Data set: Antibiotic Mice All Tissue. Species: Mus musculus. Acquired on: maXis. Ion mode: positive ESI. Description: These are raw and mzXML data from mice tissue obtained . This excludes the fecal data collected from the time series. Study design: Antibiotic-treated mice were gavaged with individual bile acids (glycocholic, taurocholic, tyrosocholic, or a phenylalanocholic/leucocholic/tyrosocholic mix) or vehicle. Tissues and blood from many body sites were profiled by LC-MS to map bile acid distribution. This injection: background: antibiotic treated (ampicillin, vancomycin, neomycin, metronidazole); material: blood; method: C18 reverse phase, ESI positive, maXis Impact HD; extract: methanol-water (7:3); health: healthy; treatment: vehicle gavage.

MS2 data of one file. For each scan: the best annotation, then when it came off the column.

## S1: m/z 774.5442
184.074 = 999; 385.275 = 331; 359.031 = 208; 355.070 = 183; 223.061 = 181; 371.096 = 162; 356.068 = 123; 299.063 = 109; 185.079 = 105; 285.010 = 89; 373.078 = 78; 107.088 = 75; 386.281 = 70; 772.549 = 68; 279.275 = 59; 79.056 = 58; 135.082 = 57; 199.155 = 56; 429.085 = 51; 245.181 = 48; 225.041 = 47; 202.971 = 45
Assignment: Composition C45H77NO7P+; not identified further. Confidence 0.96. RT = 10.3 min.
Assigned peaks: 79.056 C6H7+

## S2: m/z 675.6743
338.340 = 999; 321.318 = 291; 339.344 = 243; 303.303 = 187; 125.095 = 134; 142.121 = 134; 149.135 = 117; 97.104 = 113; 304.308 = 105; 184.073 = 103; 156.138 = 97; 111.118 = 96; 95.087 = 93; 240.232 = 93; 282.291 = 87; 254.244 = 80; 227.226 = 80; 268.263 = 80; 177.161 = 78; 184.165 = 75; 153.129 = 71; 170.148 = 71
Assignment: Composition C44H87N2O2+; not identified further. Confidence 0.99. RT = 9.7 min.
Assigned peaks: 95.087 C7H11+; 111.118 C8H15+; 125.095 C8H13O+; 142.121 C8H16NO+; 153.129 C10H17O+; 156.138 C9H18NO+; 177.161 C8H21N2O2+; 240.232 C15H30NO+; 268.263 C17H34NO+; 321.318 C22H41O+; 338.340 C22H44NO+

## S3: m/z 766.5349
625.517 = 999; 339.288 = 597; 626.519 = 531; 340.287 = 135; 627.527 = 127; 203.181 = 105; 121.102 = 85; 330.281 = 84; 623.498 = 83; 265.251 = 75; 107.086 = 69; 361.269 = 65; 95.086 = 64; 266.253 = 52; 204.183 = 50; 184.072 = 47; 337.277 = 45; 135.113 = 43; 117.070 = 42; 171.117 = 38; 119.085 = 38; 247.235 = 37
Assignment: PE 38:5, C43H76NO8P, [M+H]+; phosphatidylethanolamine by its class-specific fragments. Only the total of carbons and double bonds is known. RT = 9.7 min.
Assigned peaks: 95.086 C7H11+; 107.086 C8H11+; 117.070 C9H9+; 121.102 C9H13+; 203.181 C15H23+; 265.251 C18H33O+; 330.281 C22H36NO+; 339.288 C21H39O3+; 340.287 C20H38NO3+

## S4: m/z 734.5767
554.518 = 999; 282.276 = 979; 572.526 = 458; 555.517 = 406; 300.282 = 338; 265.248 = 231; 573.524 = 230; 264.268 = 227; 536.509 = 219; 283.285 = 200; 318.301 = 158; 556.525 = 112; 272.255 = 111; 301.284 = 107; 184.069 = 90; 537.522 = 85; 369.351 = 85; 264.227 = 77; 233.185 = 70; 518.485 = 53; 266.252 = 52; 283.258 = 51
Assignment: Likely formula C40H79NO10 ([M+H]+, ion C40H80NO10+). Confidence 0.95. RT = 9.9 min.
Assigned peaks: 264.268 C18H34N+; 282.276 C18H36NO+; 318.301 C18H40NO3+; 369.351 C27H45+; 537.522 C35H69O3+; 554.518 C34H68NO4+; 555.517 C38H67O2+; 572.526 C34H70NO5+; 573.524 C38H69O3+

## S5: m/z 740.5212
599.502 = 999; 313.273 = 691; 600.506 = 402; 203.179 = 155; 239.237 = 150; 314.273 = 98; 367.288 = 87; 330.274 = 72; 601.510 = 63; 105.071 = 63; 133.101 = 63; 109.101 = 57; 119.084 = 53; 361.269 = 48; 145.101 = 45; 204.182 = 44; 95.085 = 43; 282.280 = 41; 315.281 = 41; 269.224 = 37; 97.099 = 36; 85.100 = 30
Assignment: Level 3: PE 36:4 | C41H74NO8P | [M+H]+. RT = 9.5 min.
Assigned peaks: 95.085 C7H11+; 105.071 C8H9+; 109.101 C8H13+; 119.084 C9H11+; 133.101 C10H13+; 145.101 C11H13+; 203.179 C15H23+; 239.237 C16H31O+; 282.280 C18H36NO+; 313.273 C19H37O3+; 599.502 C39H67O4+

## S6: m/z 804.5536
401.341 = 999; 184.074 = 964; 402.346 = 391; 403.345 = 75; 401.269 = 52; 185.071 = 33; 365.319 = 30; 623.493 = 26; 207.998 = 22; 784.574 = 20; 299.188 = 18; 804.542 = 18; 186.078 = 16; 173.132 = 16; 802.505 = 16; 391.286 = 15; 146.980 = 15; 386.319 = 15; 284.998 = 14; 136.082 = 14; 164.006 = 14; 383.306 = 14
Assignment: [M+H]+ of PC 38:7, C46H78NO8P (rule-based lipid annotation). Sum composition; the individual chains are not resolved. RT = 9.3 min.
Assigned peaks: 401.341 C27H45O2+

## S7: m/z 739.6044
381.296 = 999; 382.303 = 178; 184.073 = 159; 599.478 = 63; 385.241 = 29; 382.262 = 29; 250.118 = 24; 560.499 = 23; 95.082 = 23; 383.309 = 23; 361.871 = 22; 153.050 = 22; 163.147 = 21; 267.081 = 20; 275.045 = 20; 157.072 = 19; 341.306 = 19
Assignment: Composition C42H84NaO8+; not identified further. Confidence 0.96. RT = 8.9 min

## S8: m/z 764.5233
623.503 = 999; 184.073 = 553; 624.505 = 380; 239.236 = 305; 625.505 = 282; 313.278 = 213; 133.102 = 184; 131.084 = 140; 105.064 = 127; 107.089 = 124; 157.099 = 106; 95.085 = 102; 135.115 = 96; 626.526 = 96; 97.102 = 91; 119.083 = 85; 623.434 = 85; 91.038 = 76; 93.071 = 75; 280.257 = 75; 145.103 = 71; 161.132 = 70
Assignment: Composition C43H75NO8P+; not identified further. Confidence 0.98. RT = 9.2 min.
Assigned peaks: 91.038 C3H7O3+; 93.071 C7H9+; 95.085 C7H11+; 97.102 C7H13+; 133.102 C10H13+; 135.115 C10H15+; 161.132 C12H17+; 239.236 C16H31O+; 623.503 C41H67O4+

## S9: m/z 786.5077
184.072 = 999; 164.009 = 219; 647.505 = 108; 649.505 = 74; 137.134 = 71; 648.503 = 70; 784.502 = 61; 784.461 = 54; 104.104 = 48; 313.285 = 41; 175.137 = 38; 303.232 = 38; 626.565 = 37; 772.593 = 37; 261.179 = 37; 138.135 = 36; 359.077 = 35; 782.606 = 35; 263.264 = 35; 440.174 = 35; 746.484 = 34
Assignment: Composition C43H74NNaO8P+; not identified further. This ion alone may not settle the call. Confidence 0.94. RT = 9.6 min.
Assigned peaks: 137.134 C10H17+

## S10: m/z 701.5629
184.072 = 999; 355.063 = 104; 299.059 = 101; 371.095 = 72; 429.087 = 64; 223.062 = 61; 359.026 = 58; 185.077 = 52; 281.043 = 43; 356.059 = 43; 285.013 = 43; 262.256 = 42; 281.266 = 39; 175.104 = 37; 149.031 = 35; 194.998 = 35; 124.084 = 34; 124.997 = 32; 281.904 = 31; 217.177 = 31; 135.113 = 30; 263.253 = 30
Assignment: [M+H]+ of SM 34:2;O2, C39H77N2O6P (rule-based lipid annotation). Sum composition; the individual chains are not resolved. RT = 9.9 min
